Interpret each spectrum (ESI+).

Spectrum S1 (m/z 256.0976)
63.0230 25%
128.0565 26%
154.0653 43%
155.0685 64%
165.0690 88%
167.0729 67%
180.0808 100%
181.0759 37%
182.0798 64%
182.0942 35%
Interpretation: Composition C15H14NO3+; not identified further. Confidence 0.98. RT = 4.4 min.
Assigned peaks: 63.0230 = C5H3+ (loss of C10H11NO3) | 154.0653 = C11H8N+ (loss of C4H6O3) | 165.0690 = C13H9+ (loss of C2H5NO3) | 167.0729 = C12H9N+• | 180.0808 = C13H10N+ (loss of C2H4O3)

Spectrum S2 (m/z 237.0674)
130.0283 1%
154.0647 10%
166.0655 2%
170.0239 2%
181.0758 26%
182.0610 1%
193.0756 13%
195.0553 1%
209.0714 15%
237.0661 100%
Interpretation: Composition C14H9N2O2+; not identified further. Confidence 1.00. RT = 4.4 min.
Assigned peaks: 154.0647 = C11H8N+ (loss of C3HNO2) | 166.0655 = C12H8N+ (loss of C2HNO2) | 181.0758 = C12H9N2+ (loss of C2O2) | 193.0756 = C13H9N2+ (loss of CO2) | 195.0553 = C12H7N2O+ (loss of C2H2O) | 209.0714 = C13H9N2O+ (loss of CO) | 237.0661 = C14H9N2O2+ (precursor)

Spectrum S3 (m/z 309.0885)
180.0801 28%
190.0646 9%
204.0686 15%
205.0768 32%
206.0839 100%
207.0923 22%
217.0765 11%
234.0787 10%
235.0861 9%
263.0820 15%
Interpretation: C17H13N2O4+; most likely C17H12N2O4 as [M+H]+. No structure assigned. Confidence 0.99. RT = 4.5 min.
Assigned peaks: 180.0801 = C13H10N+ (loss of C4H3NO4) | 190.0646 = C14H8N+ (loss of C3H5NO4) | 204.0686 = C14H8N2+• | 205.0768 = C14H9N2+ (loss of C3H4O4) | 206.0839 = C14H10N2+• | 207.0923 = C14H11N2+ (loss of C3H2O4) | 217.0765 = C15H9N2+ (loss of C2H4O4) | 234.0787 = C15H10N2O+• | 235.0861 = C15H11N2O+ (loss of C2H2O3) | 263.0820 = C16H11N2O2+ (loss of CH2O2)
Possible structures for C17H12N2O4 [M+H]+ (probability): Flazin, O=C(O)c1cc2c([nH]c3ccccc32)c(-c2ccc(CO)o2)n1 47% | O=C1c2ccncc2-c2[nH]c(=O)c3cc(CO)c(CO)cc3c21 8% | O=C1c2ncccc2-c2[nH]c(=O)c3cc(CO)c(CO)cc3c21 7% | O=C1c2cnccc2-c2[nH]c(=O)c3cc(CO)c(CO)cc3c21 6% | Cc1c(C(=O)O)cc2n(c1=O)C(O)c1cc3ccccc3nc1-2 (in silico) 3% | other 29%

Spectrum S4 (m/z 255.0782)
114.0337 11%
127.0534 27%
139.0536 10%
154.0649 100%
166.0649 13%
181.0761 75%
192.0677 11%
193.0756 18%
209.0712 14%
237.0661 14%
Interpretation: C14H11N2O3+; most likely C14H10N2O3 as [M+H]+. No structure assigned. Confidence 0.98. RT = 4.5 min.
Assigned peaks: 127.0534 = C10H7+ (loss of C4H4N2O3) | 139.0536 = C11H7+ (loss of C3H4N2O3) | 154.0649 = C11H8N+ (loss of C3H3NO3) | 166.0649 = C12H8N+ (loss of C2H3NO3) | 181.0761 = C12H9N2+ (loss of C2H2O3) | 192.0677 = C13H8N2+• | 193.0756 = C13H9N2+ (loss of CH2O3) | 209.0712 = C13H9N2O+ (loss of CH2O2) | 237.0661 = C14H9N2O2+ (loss of H2O)
Possible structures for C14H10N2O3 [M+H]+ (probability): 4-oxo-7-pyrrol-1-yl-1H-quinoline-3-carboxylic acid, O=C(O)c1c[nH]c2cc(-n3cccc3)ccc2c1=O 16% | 4-oxo-2-(1H-pyrrol-2-yl)-3H-quinoline-3-carboxylic acid, O=C(O)C1C(=O)c2ccccc2N=C1c1ccc[nH]1 13% | 1-oxo-4-(1H-pyrrol-2-yl)-2H-isoquinoline-3-carboxylic acid, O=C(O)c1[nH]c(=O)c2ccccc2c1-c1ccc[nH]1 5% | 2-oxo-7-pyrrol-1-yl-1H-quinoline-3-carboxylic acid, O=C(O)c1cc2ccc(-n3cccc3)cc2[nH]c1=O 4% | O=C1Nc2ccccc2C1=Cc1cc(C(=O)O)c[nH]1 3% | other 59%

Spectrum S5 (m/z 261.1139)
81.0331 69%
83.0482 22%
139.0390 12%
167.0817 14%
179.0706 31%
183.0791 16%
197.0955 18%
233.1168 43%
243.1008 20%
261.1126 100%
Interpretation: Composition C15H17O4+; not identified further. Confidence 0.99. RT = 4.5 min.
Assigned peaks: 81.0331 = C5H5O+ (loss of C10H12O3) | 83.0482 = C5H7O+ (loss of C10H10O3) | 139.0390 = C7H7O3+ (loss of C8H10O) | 179.0706 = C10H11O3+ (loss of C5H6O) | 183.0791 = C13H11O+ (loss of C2H6O3) | 197.0955 = C14H13O+ (loss of CH2O2 + H2O) | 233.1168 = C14H17O3+ (loss of CO) | 243.1008 = C15H15O3+ (loss of H2O) | 261.1126 = C15H17O4+ (precursor)

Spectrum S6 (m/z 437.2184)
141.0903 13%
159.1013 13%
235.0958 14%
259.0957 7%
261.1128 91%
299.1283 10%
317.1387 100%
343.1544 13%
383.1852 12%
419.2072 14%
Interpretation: C23H33O8+; most likely C23H32O8 as [M+H]+. No structure assigned. Confidence 0.77. RT = 4.5 min.
Assigned peaks: 141.0903 = C8H13O2+ | 159.1013 = C8H15O3+ | 235.0958 = C13H15O4+ | 259.0957 = C15H15O4+ (loss of C8H18O4) | 261.1128 = C15H17O4+ (loss of C8H16O4) | 317.1387 = C18H21O5+ (loss of C5H12O3) | 343.1544 = C20H23O5+ (loss of C3H10O3) | 383.1852 = C23H27O5+ (loss of 3 H2O) | 419.2072 = C23H31O7+ (loss of H2O)

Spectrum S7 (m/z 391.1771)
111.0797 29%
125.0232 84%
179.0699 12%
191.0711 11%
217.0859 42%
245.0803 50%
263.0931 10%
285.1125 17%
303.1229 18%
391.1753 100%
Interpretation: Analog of Asteltoxin C (COc1cc(=O)oc(C=CC=CC=CC2OC3OC(C)C(C)(O)C3(C)C2O)c1C); mass difference -14.0157, -CH2. Likely C21H26O7, observed as [M+H]+. The link is tentative. RT = 4.6 min.
Assigned peaks: 111.0797 = C7H11O+ | 125.0232 = C6H5O3+ | 179.0699 = C10H11O3+ | 191.0711 = C11H11O3+ | 217.0859 = C13H13O3+ (loss of C8H14O4) | 245.0803 = C14H13O4+ (loss of C7H14O3) | 285.1125 = C17H17O4+ (loss of C4H10O3) | 303.1229 = C17H19O5+ (loss of C4H8O2) | 391.1753 = C21H27O7+ (precursor)

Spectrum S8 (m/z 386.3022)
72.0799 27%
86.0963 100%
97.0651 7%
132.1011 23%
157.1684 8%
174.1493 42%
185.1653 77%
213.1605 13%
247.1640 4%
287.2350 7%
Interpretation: C20H40N3O4+; most likely C20H39N3O4 as [M+H]+. No structure assigned. Confidence 0.97. RT = 4.6 min.
Assigned peaks: 72.0799 = C4H10N+ | 86.0963 = C5H12N+ | 97.0651 = C6H9O+ | 132.1011 = C6H14NO2+ | 174.1493 = C9H20NO2+ | 185.1653 = C10H21N2O+ | 213.1605 = C11H21N2O2+ (loss of C9H19NO2) | 247.1640 = C11H23N2O4+ (loss of C9H17N)

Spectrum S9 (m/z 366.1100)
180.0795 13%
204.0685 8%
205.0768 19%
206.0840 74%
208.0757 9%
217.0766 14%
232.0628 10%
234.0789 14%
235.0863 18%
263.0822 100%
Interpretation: C19H16N3O5+; most likely C19H15N3O5 as [M+H]+. No structure assigned. Confidence 0.91. RT = 4.7 min.
Assigned peaks: 180.0795 = C13H10N+ (loss of C6H6N2O5) | 205.0768 = C14H9N2+ (loss of C5H7NO5) | 206.0840 = C14H10N2+• | 208.0757 = C14H10NO+ (loss of C5H6N2O4) | 217.0766 = C15H9N2+ (loss of C4H7NO5) | 234.0789 = C15H10N2O+• | 235.0863 = C15H11N2O+ (loss of C4H5NO4) | 263.0822 = C16H11N2O2+ (loss of C3H5NO3)
Possible structures for C19H15N3O5 [M+H]+ (probability): O=C(O)CNC(=O)c1cc2c([nH]c3ccccc32)c(-c2ccc(CO)o2)n1 (in silico) 15% | other 85%

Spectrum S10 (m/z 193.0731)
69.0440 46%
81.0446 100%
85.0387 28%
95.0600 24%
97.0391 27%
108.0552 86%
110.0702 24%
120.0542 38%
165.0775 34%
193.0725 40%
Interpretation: Composition C8H9N4O2+; not identified further. Confidence 1.00. RT = 4.8 min.
Assigned peaks: 69.0440 = C3H5N2+ (loss of C5H4N2O2) | 81.0446 = C4H5N2+ (loss of C4H4N2O2) | 85.0387 = C3H5N2O+ (loss of C5H4N2O) | 95.0600 = C5H7N2+ (loss of C3H2N2O2) | 97.0391 = C4H5N2O+ (loss of C4H4N2O) | 108.0552 = C5H6N3+ (loss of C3H3NO2) | 110.0702 = C5H8N3+ (loss of C3HNO2) | 120.0542 = C6H6N3+ (loss of C2H3NO2) | 165.0775 = C7H9N4O+ (loss of CO) | 193.0725 = C8H9N4O2+ (precursor)

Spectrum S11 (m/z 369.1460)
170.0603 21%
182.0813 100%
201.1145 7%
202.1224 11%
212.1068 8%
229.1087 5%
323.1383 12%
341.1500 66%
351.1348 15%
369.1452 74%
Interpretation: C20H21N2O5+; most likely C20H20N2O5 as [M+H]+. No structure assigned. Confidence 0.96. RT = 4.9 min.
Assigned peaks: 170.0603 = C11H8NO+ (loss of C9H13NO4) | 182.0813 = C9H12NO3+ (loss of C11H9NO2) | 202.1224 = C13H16NO+ (loss of C7H5NO4) | 212.1068 = C14H14NO+ (loss of C6H7NO4) | 323.1383 = C19H19N2O3+ (loss of CH2O2) | 341.1500 = C19H21N2O4+ (loss of CO) | 351.1348 = C20H19N2O4+ (loss of H2O) | 369.1452 = C20H21N2O5+ (precursor)

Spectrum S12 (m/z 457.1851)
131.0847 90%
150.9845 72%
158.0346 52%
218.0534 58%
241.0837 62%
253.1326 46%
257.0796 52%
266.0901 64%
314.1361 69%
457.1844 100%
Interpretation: C23H30NaO8+; most likely C23H30O8 as [M+Na]+. No structure assigned. This ion alone may not settle the call. Confidence 0.92. RT = 4.9 min.
Assigned peaks: 131.0847 = C10H11+ | 150.9845 = CH4NaO7+ | 218.0534 = C10H11NaO4+• | 257.0796 = C15H13O4+ | 266.0901 = C15H15NaO3+• | 314.1361 = C15H22O7+• | 457.1844 = C23H30NaO8+ (precursor)

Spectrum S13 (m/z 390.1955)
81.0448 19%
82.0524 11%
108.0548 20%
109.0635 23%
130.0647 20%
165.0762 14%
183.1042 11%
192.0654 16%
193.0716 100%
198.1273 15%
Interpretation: Formula C22H23N5O2, ion [M+H]+. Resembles Roquefortine C (C=CC(C)(C)C12CC3C(=O)NC(=Cc4c[nH]cn4)C(=O)N3C1Nc1ccccc12) but not peak for peak; possibly an isomer. Could also be C=CC(C)(C)C12Cc3c(O)nc(Cc4c[nH]cn4)c(=O)n3C1Nc1ccccc12. RT = 5.0 min.
Assigned peaks: 81.0448 = C4H5N2+ | 108.0548 = C5H6N3+ | 130.0647 = C9H8N+ | 165.0762 = C7H9N4O+ | 183.1042 = C13H13N+• | 193.0716 = C8H9N4O2+ (loss of C14H15N) | 198.1273 = C14H16N+ (loss of C8H8N4O2)

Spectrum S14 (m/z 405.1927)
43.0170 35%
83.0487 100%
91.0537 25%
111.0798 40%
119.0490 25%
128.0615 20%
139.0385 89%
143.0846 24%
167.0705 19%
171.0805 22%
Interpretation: Neutral formula C22H28O7 ([M+H]+); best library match Asteltoxin C, SMILES COc1cc(=O)oc(C=CC=CC=CC2OC3OC(C)C(C)(O)C3(C)C2O)c1C. RT = 5.0 min.
Assigned peaks: 43.0170 = C2H3O+ | 83.0487 = C5H7O+ | 91.0537 = C7H7+ | 111.0798 = C7H11O+ | 119.0490 = C8H7O+ | 128.0615 = C10H8+• | 139.0385 = C7H7O3+ from *c1oc(=O)cc(OC)c1C | 143.0846 = C11H11+ | 167.0705 = C9H11O3+ from *C=Cc1oc(=O)cc(OC)c1C | 171.0805 = C12H11O+

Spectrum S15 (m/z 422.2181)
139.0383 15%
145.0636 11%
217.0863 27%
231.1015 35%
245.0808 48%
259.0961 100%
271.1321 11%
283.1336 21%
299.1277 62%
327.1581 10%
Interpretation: Tentative: Asteltoxin C (C22H28O7, [M+NH4]+), COc1cc(=O)oc(C=CC=CC=CC2OC3OC(C)C(C)(O)C3(C)C2O)c1C, or a close isomer. RT = 5.1 min.
Assigned peaks: 139.0383 = C7H7O3+ | 217.0863 = C13H13O3+ | 231.1015 = C14H15O3+ (loss of C8H17NO4) | 259.0961 = C15H15O4+ (loss of C7H17NO3) | 271.1321 = C17H19O3+ (loss of C5H13NO4) | 327.1581 = C20H23O4+ (loss of C2H9NO3)

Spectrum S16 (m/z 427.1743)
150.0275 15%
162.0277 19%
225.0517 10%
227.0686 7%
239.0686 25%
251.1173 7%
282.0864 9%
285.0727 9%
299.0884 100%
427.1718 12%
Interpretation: Tentative: Asteltoxin C (C22H28O7, [M+Na]+), COc1cc(=O)oc(C=CC=CC=CC2OC3OC(C)C(C)(O)C3(C)C2O)c1C, or a close isomer. RT = 5.2 min.
Assigned peaks: 162.0277 = C7H7NaO3+• | 299.0884 = C15H16NaO5+ (loss of C7H12O2) | 427.1718 = C22H28NaO7+ (precursor)

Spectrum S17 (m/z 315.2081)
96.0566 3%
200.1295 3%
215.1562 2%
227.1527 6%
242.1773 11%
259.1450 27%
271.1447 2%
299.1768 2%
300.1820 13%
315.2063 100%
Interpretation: Composition C19H27N2O2+; not identified further. Confidence 0.99. RT = 5.2 min.
Assigned peaks: 200.1295 = C13H16N2+• | 227.1527 = C15H19N2+ (loss of C4H8O2) | 242.1773 = C16H22N2+• | 259.1450 = C15H19N2O2+ (loss of C4H8) | 271.1447 = C16H19N2O2+ (loss of C3H8) | 300.1820 = C18H24N2O2+• | 315.2063 = C19H27N2O2+ (precursor)

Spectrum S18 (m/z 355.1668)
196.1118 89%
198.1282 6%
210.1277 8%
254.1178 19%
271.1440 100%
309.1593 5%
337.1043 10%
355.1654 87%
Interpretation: C20H23N2O4+; most likely C20H22N2O4 as [M+H]+. No structure assigned. Confidence 0.98. RT = 5.2 min.
Assigned peaks: 196.1118 = C14H14N+ (loss of C6H9NO4) | 198.1282 = C14H16N+ (loss of C6H7NO4) | 210.1277 = C15H16N+ (loss of C5H7NO4) | 254.1178 = C16H16NO2+ (loss of C4H7NO2) | 271.1440 = C16H19N2O2+ (loss of C4H4O2) | 309.1593 = C19H21N2O2+ (loss of CH2O2) | 355.1654 = C20H23N2O4+ (precursor)

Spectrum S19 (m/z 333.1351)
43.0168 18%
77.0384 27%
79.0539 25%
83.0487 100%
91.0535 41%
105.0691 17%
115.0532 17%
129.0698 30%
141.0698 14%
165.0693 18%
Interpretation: Composition C18H21O6+; not identified further. Confidence 0.98. RT = 5.2 min.
Assigned peaks: 43.0168 = C2H3O+ | 77.0384 = C6H5+ | 79.0539 = C6H7+ | 83.0487 = C5H7O+ | 91.0535 = C7H7+ | 105.0691 = C8H9+ | 115.0532 = C9H7+ | 129.0698 = C10H9+ | 141.0698 = C11H9+ (loss of C7H12O6) | 165.0693 = C13H9+ (loss of C5H12O6)

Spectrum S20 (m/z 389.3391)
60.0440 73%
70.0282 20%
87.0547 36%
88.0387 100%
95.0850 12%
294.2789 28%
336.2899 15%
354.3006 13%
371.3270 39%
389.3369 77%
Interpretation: C21H45N2O4+; most likely C21H44N2O4 as [M+H]+. No structure assigned. Confidence 0.82. RT = 5.3 min.
Assigned peaks: 60.0440 = C2H6NO+ | 70.0282 = C3H4NO+ | 87.0547 = C3H7N2O+ | 88.0387 = C3H6NO2+ | 95.0850 = C7H11+ | 294.2789 = C19H36NO+ (loss of C2H9NO3) | 336.2899 = C21H38NO2+ (loss of 2 H2O + NH3) | 354.3006 = C21H40NO3+ (loss of H2O + NH3) | 371.3270 = C21H43N2O3+ (loss of H2O) | 389.3369 = C21H45N2O4+ (precursor)

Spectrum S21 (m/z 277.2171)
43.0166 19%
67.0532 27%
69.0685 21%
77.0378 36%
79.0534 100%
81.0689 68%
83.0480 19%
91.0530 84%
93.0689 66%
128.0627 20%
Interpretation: Composition C18H29O2+; not identified further. Confidence 1.00. RT = 5.3 min.
Assigned peaks: 67.0532 = C5H7+ | 77.0378 = C6H5+ | 79.0534 = C6H7+ (loss of C12H22O2) | 81.0689 = C6H9+ (loss of C12H20O2) | 83.0480 = C5H7O+ (loss of C13H22O) | 91.0530 = C7H7+ (loss of C11H22O2) | 93.0689 = C7H9+ (loss of C11H20O2) | 128.0627 = C10H8+•

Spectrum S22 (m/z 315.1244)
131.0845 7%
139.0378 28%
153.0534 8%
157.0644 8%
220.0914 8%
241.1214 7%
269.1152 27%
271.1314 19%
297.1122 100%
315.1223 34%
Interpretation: C18H19O5+; most likely C18H18O5 as [M+H]+. No structure assigned. Confidence 0.91. RT = 5.6 min.
Assigned peaks: 131.0845 = C10H11+ (loss of C8H8O5) | 139.0378 = C7H7O3+ (loss of C11H12O2) | 153.0534 = C8H9O3+ (loss of C10H10O2) | 157.0644 = C11H9O+ (loss of C7H10O4) | 241.1214 = C16H17O2+ (loss of C2H2O3) | 269.1152 = C17H17O3+ (loss of CH2O2) | 271.1314 = C17H19O3+ (loss of CO2) | 297.1122 = C18H17O4+ (loss of H2O) | 315.1223 = C18H19O5+ (precursor)

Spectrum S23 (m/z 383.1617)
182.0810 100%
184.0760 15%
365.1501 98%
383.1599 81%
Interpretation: C21H23N2O5+; most likely C21H22N2O5 as [M+H]+. No structure assigned. Confidence 0.86. RT = 5.8 min.
Assigned peaks: 182.0810 = C9H12NO3+ | 184.0760 = C12H10NO+ (loss of C9H13NO4) | 365.1501 = C21H21N2O4+ (loss of H2O) | 383.1599 = C21H23N2O5+ (precursor)
Possible structures for C21H22N2O5 [M+H]+ (probability): 3-hydroxysperadine A, CC(O)=C1C(=O)C2C3C(Cc4cccc5c4C3(O)C(=O)N5C)C(C)(C)N2C1=O 50% | other 50%

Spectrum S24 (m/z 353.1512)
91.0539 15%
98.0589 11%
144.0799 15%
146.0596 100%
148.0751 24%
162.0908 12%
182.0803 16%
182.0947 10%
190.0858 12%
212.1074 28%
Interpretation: C20H21N2O4+; most likely C20H20N2O4 as [M+H]+. No structure assigned. Confidence 0.91. RT = 6.0 min.
Assigned peaks: 91.0539 = C7H7+ | 98.0589 = C5H8NO+ | 144.0799 = C10H10N+ | 146.0596 = C9H8NO+ | 148.0751 = C9H10NO+ | 162.0908 = C10H12NO+ (loss of C10H9NO3) | 182.0803 = C9H12NO3+ (loss of C11H9NO) | 182.0947 = C13H12N+ (loss of C7H9NO4) | 190.0858 = C11H12NO2+ (loss of C9H9NO2) | 212.1074 = C14H14NO+ (loss of C6H7NO3)

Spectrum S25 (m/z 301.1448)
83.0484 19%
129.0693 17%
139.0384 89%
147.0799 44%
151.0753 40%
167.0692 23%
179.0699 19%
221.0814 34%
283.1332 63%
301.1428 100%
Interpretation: Composition C18H21O4+; not identified further. Possibly formed in the source. Confidence 0.99. RT = 6.1 min.
Assigned peaks: 83.0484 = C5H7O+ | 129.0693 = C10H9+ (loss of C8H12O4) | 139.0384 = C7H7O3+ (loss of C11H14O) | 147.0799 = C10H11O+ (loss of C8H10O3) | 151.0753 = C9H11O2+ (loss of C9H10O2) | 167.0692 = C9H11O3+ (loss of C9H10O) | 179.0699 = C10H11O3+ (loss of C8H10O) | 221.0814 = C12H13O4+ (loss of C6H8) | 283.1332 = C18H19O3+ (loss of H2O) | 301.1428 = C18H21O4+ (precursor)

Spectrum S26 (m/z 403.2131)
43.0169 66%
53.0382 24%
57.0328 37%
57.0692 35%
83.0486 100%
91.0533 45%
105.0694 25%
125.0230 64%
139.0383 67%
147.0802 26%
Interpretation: Level 3: related to the [M+H]+ ion of 7-desmethylcitreoviridin, COc1cc(=O)oc(C=CC=CC=CC=CC2(C)OC(C)C(C)(O)C2O)c1C, with +CH2 (+14.0157 Da). That gives C23H30O6 ([M+H]+). The scaffold is a hypothesis. RT = 6.1 min.
Assigned peaks: 43.0169 = C2H3O+ | 53.0382 = C4H5+ | 57.0328 = C3H5O+ | 83.0486 = C5H7O+ | 91.0533 = C7H7+ | 105.0694 = C8H9+ | 125.0230 = C6H5O3+ | 139.0383 = C7H7O3+ | 147.0802 = C10H11O+

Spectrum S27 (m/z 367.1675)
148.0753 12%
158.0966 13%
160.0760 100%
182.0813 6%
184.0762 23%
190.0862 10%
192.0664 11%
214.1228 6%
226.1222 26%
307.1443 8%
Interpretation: C21H23N2O4+; most likely C21H22N2O4 as [M+H]+. No structure assigned. Confidence 0.95. RT = 6.2 min.
Assigned peaks: 148.0753 = C9H10NO+ | 158.0966 = C11H12N+ | 160.0760 = C10H10NO+ | 182.0813 = C9H12NO3+ (loss of C12H11NO) | 184.0762 = C12H10NO+ (loss of C9H13NO3) | 190.0862 = C11H12NO2+ (loss of C10H11NO2) | 192.0664 = C13H8N2+• | 214.1228 = C14H16NO+ (loss of C7H7NO3) | 226.1222 = C15H16NO+ (loss of C6H7NO3) | 307.1443 = C19H19N2O2+ (loss of C2H4O2)
Possible structures for C21H22N2O4 [M+H]+ (probability): Speradine a, CC(=O)C1=C(O)C2C3C4C(=O)N(C)c5cccc(c54)CC3C(C)(C)N2C1=O 42% | other 58%

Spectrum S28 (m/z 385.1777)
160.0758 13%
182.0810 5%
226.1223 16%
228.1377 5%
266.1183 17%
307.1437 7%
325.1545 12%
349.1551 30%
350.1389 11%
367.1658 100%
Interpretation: C21H25N2O5+; most likely C21H24N2O5 as [M+H]+. No structure assigned. Confidence 0.99. RT = 6.4 min.
Assigned peaks: 160.0758 = C10H10NO+ | 182.0810 = C9H12NO3+ | 226.1223 = C15H16NO+ (loss of C6H9NO4) | 228.1377 = C15H18NO+ (loss of C6H7NO4) | 266.1183 = C17H16NO2+ (loss of C4H9NO3) | 307.1437 = C19H19N2O2+ (loss of C2H6O3) | 325.1545 = C19H21N2O3+ (loss of C2H4O2) | 349.1551 = C21H21N2O3+ (loss of 2 H2O) | 350.1389 = C21H20NO4+ (loss of H2O + NH3) | 367.1658 = C21H23N2O4+ (loss of H2O)
Possible structures for C21H24N2O5 [M+H]+ (probability): CC(=O)C1=C(O)C2C3C(Cc4cccc5c4C3(O)C(O)N5C)C(C)(C)N2C1=O (in silico) 18% | other 82%

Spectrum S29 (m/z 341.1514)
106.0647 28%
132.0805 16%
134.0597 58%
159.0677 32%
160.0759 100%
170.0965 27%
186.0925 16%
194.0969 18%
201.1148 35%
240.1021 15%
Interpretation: C19H21N2O4+; most likely C19H20N2O4 as [M+H]+. No structure assigned. Confidence 0.91. RT = 6.4 min.
Assigned peaks: 106.0647 = C7H8N+ | 132.0805 = C9H10N+ | 134.0597 = C8H8NO+ | 159.0677 = C10H9NO+• | 160.0759 = C10H10NO+ (loss of C9H11NO3) | 170.0965 = C12H12N+ (loss of C7H9NO4) | 194.0969 = C14H12N+ (loss of C5H9NO4) | 201.1148 = C13H15NO+• | 240.1021 = C15H14NO2+ (loss of C4H7NO2)

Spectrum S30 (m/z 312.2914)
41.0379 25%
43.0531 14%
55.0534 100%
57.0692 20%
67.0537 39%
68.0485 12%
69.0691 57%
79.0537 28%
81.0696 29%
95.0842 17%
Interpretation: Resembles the [M+H]+ spectrum of SPB 18:1;O2 (m/z 300.2897); the precursor differs by +C. That gives C19H37NO2 ([M+H]+). The scaffold is a hypothesis. RT = 6.7 min.
Assigned peaks: 41.0379 = C3H5+ | 43.0531 = C3H7+ | 55.0534 = C4H7+ | 57.0692 = C4H9+ | 67.0537 = C5H7+ | 68.0485 = C4H6N+ | 69.0691 = C5H9+ | 79.0537 = C6H7+ | 81.0696 = C6H9+ | 95.0842 = C7H11+

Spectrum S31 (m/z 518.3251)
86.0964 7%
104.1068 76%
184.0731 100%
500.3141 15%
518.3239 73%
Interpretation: Fragments are those of a lysophosphatidylcholine. Mass fits LPC 18:3, C26H48NO7P, as [M+H]+. RT = 6.7 min.
Assigned peaks: 86.0964 = C5H12N+ | 104.1068 = C5H14NO+ | 184.0731 = C5H15NO4P+ | 500.3141 = C26H47NO6P+ (loss of H2O) | 518.3239 = C26H49NO7P+ (precursor)

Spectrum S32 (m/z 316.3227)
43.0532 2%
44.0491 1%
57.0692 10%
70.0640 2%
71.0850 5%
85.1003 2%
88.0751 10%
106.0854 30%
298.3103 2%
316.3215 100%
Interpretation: Composition C19H42NO2+; not identified further. Confidence 1.00. RT = 6.8 min.
Assigned peaks: 43.0532 = C3H7+ | 57.0692 = C4H9+ | 71.0850 = C5H11+ | 85.1003 = C6H13+ | 298.3103 = C19H40NO+ (loss of H2O) | 316.3215 = C19H42NO2+ (precursor)

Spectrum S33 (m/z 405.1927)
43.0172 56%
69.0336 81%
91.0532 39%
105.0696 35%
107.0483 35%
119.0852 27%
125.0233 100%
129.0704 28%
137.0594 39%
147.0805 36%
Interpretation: Composition C22H29O7+; not identified further. Possibly formed in the source. Confidence 0.99. RT = 6.9 min.
Assigned peaks: 43.0172 = C2H3O+ | 69.0336 = C4H5O+ | 91.0532 = C7H7+ | 105.0696 = C8H9+ | 107.0483 = C7H7O+ | 119.0852 = C9H11+ | 125.0233 = C6H5O3+ | 129.0704 = C10H9+ | 137.0594 = C8H9O2+ | 147.0805 = C10H11O+

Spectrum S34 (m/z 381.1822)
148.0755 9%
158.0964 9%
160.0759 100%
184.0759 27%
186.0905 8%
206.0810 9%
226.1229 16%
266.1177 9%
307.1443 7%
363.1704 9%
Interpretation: C22H25N2O4+; most likely C22H24N2O4 as [M+H]+. No structure assigned. Confidence 0.95. RT = 7.0 min.
Assigned peaks: 148.0755 = C9H10NO+ | 158.0964 = C11H12N+ | 160.0759 = C10H10NO+ | 184.0759 = C12H10NO+ (loss of C10H15NO3) | 186.0905 = C12H12NO+ (loss of C10H13NO3) | 206.0810 = C11H12NO3+ (loss of C11H13NO) | 226.1229 = C15H16NO+ (loss of C7H9NO3) | 266.1177 = C17H16NO2+ (loss of C5H9NO2) | 307.1443 = C19H19N2O2+ (loss of C3H6O2) | 363.1704 = C22H23N2O3+ (loss of H2O)

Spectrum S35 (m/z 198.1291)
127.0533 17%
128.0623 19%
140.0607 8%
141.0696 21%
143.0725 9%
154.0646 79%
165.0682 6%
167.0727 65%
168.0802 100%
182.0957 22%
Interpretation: Composition C14H16N+; not identified further. Confidence 0.94. RT = 7.1 min.
Assigned peaks: 127.0533 = C10H7+ (loss of C4H9N) | 128.0623 = C10H8+• | 141.0696 = C11H9+ (loss of C3H7N) | 154.0646 = C11H8N+ (loss of C3H8) | 168.0802 = C12H10N+ (loss of C2H6) | 182.0957 = C13H12N+ (loss of CH4)

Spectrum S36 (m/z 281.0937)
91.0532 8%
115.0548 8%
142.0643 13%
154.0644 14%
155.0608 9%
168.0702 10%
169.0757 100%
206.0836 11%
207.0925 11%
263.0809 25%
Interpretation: C16H13N2O3+; most likely C16H12N2O3 as [M+H]+. No structure assigned. Confidence 0.96. RT = 7.2 min.
Assigned peaks: 91.0532 = C7H7+ (loss of C9H6N2O3) | 115.0548 = C9H7+ (loss of C7H6N2O3) | 142.0643 = C10H8N+ (loss of C6H5NO3) | 154.0644 = C11H8N+ (loss of C5H5NO3) | 155.0608 = C10H7N2+ (loss of C6H6O3) | 169.0757 = C11H9N2+ (loss of C5H4O3) | 206.0836 = C14H10N2+• | 207.0925 = C14H11N2+ (loss of C2H2O3) | 263.0809 = C16H11N2O2+ (loss of H2O)

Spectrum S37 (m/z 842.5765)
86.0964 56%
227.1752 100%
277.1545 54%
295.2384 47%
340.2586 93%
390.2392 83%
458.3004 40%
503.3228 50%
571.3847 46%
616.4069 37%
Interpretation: C45H76N7O8+; most likely C45H75N7O8 as [M+H]+. No structure assigned. Confidence 0.95. RT = 7.4 min.
Assigned peaks: 86.0964 = C5H12N+ | 227.1752 = C12H23N2O2+ | 277.1545 = C15H21N2O3+ | 295.2384 = C17H31N2O2+ | 340.2586 = C18H34N3O3+ | 571.3847 = C32H51N4O5+ | 616.4069 = C33H54N5O6+

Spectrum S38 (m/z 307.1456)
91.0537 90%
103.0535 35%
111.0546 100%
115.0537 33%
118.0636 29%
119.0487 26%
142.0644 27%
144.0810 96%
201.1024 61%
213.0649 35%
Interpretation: Composition C19H19N2O2+; not identified further. Possibly formed in the source. Confidence 0.99. RT = 7.5 min.
Assigned peaks: 91.0537 = C7H7+ | 103.0535 = C8H7+ | 111.0546 = C5H7N2O+ (loss of C14H12O) | 115.0537 = C9H7+ (loss of C10H12N2O2) | 119.0487 = C8H7O+ (loss of C11H12N2O) | 142.0644 = C10H8N+ (loss of C9H11NO2) | 144.0810 = C10H10N+ (loss of C9H9NO2) | 201.1024 = C12H13N2O+ (loss of C7H6O) | 213.0649 = C12H9N2O2+ (loss of C7H10)

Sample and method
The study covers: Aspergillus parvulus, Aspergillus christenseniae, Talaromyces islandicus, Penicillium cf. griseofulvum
MS platform: 6545 Q-TOF LC/MS
Title: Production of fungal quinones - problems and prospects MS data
Keywords: Penicillium, quinones, toluquinone, terreic acid, anthraquinones
